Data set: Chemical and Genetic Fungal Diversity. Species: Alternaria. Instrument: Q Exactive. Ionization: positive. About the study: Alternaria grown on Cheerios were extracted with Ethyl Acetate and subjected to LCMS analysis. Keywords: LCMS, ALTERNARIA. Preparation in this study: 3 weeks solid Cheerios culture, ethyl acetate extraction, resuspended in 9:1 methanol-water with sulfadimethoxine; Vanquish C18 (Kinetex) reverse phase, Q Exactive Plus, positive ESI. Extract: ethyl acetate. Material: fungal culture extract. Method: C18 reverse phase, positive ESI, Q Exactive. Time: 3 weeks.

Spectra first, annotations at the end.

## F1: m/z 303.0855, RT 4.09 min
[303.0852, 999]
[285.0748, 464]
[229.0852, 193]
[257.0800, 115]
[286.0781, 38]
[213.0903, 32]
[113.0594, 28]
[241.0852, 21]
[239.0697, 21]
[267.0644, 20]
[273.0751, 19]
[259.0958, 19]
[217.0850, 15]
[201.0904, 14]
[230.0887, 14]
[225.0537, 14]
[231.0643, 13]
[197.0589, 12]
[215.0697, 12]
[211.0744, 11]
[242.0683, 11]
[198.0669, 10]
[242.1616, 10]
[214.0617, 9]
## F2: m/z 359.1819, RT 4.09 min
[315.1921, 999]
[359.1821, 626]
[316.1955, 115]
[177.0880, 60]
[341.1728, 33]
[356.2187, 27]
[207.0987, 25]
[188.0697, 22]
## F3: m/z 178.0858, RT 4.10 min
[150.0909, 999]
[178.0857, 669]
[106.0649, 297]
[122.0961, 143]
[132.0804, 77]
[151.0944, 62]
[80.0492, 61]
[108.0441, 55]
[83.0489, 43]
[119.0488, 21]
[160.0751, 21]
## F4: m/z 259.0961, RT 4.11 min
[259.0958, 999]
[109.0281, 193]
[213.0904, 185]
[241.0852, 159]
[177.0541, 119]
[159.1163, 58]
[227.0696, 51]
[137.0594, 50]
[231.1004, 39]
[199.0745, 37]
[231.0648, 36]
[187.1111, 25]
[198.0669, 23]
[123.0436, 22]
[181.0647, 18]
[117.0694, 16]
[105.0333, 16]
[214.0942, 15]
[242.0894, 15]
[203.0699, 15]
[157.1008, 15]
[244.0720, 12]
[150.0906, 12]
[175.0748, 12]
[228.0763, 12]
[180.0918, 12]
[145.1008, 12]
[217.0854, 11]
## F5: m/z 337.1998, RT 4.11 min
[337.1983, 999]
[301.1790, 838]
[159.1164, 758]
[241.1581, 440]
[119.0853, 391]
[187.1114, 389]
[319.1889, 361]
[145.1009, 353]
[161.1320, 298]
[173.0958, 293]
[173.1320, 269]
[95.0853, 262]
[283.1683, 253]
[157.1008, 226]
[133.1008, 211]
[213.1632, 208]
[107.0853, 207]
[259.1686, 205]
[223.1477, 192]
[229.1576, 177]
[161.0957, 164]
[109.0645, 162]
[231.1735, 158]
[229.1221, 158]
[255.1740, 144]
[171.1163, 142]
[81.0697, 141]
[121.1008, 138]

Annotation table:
F1 (303.0855): Ion C16H15O6+, likely [M+H]+ of C16H14O6; structure open.
Fragment ions: 113.0594 = C6H9O2+ | 213.0903 = C14H13O2+ loss of C2H2O4 | 229.0852 = C14H13O3+ loss of C2H2O3 | 239.0697 = C15H11O3+ loss of CH2O2 + H2O | 241.0852 = C15H13O3+ loss of CH2O3 | 257.0800 = C15H13O4+ loss of CH2O2 | 259.0958 = C15H15O4+ loss of CO2 | 267.0644 = C16H11O4+ loss of 2 H2O | 273.0751 = C15H13O5+ loss of CH2O | 285.0748 = C16H13O5+ loss of H2O | 303.0852 = C16H15O6+ (precursor)
F2 (359.1819): Ion C19H28NaO5+, likely [M+Na]+ of C19H28O5; structure open. Estimated probability 0.96.
Fragment ions: 177.0880 = C9H14NaO2+ | 315.1921 = C18H28NaO3+ loss of CO2 | 359.1821 = C19H28NaO5+ (precursor)
F3 (178.0858): Composition C10H12NO2+; not identified further.
Fragment ions: 80.0492 = C5H6N+ loss of C5H6O2 | 83.0489 = C5H7O+ loss of C5H5NO | 106.0649 = C7H8N+ loss of C3H4O2 | 108.0441 = C6H6NO+ loss of C4H6O | 122.0961 = C8H12N+ loss of C2O2 | 132.0804 = C9H10N+ loss of CH2O2 | 150.0909 = C9H12NO+ loss of CO | 178.0857 = C10H12NO2+ (precursor)
F4 (259.0961): Composition C15H15O4+; not identified further. Estimated probability 1.00.
Fragment ions: 105.0333 = C7H5O+ | 109.0281 = C6H5O2+ | 117.0694 = C9H9+ | 123.0436 = C7H7O2+ | 137.0594 = C8H9O2+ | 145.1008 = C11H13+ | 157.1008 = C12H13+ | 159.1163 = C12H15+ loss of C3O4 | 175.0748 = C11H11O2+ loss of C4H4O2 | 177.0541 = C10H9O3+ loss of C5H6O | 181.0647 = C13H9O+ loss of C2H6O3 | 187.1111 = C13H15O+ loss of C2O3 | 198.0669 = C13H10O2+• | 199.0745 = C13H11O2+ loss of C2H4O2 | 203.0699 = C12H11O3+ loss of C3H4O | 213.0904 = C14H13O2+ loss of CH2O2 | 217.0854 = C13H13O3+ loss of C2H2O | 227.0696 = C14H11O3+ loss of CH4O | 231.0648 = C13H11O4+ loss of C2H4 | 231.1004 = C14H15O3+ loss of CO | 241.0852 = C15H13O3+ loss of H2O | 259.0958 = C15H15O4+ (precursor)
F5 (337.1998): Ion C19H29O5+, likely [M+H]+ of C19H28O5; structure open. Estimated probability 0.92.
Fragment ions: 81.0697 = C6H9+ | 95.0853 = C7H11+ | 107.0853 = C8H11+ | 109.0645 = C7H9O+ | 119.0853 = C9H11+ | 133.1008 = C10H13+ | 145.1009 = C11H13+ | 157.1008 = C12H13+ | 159.1164 = C12H15+ | 161.0957 = C11H13O+ | 161.1320 = C12H17+ | 171.1163 = C13H15+ | 173.0958 = C12H13O+ | 173.1320 = C13H17+ | 187.1114 = C13H15O+ | 213.1632 = C16H21+ | 223.1477 = C17H19+ | 229.1576 = C16H21O+ | 231.1735 = C16H23O+ | 241.1581 = C17H21O+ loss of C2H8O4 | 255.1740 = C18H23O+ loss of CH6O4 | 259.1686 = C17H23O2+ loss of C2H6O3 | 283.1683 = C19H23O2+ loss of 3 H2O | 301.1790 = C19H25O3+ loss of 2 H2O | 319.1889 = C19H27O4+ loss of H2O | 337.1983 = C19H29O5+ (precursor)
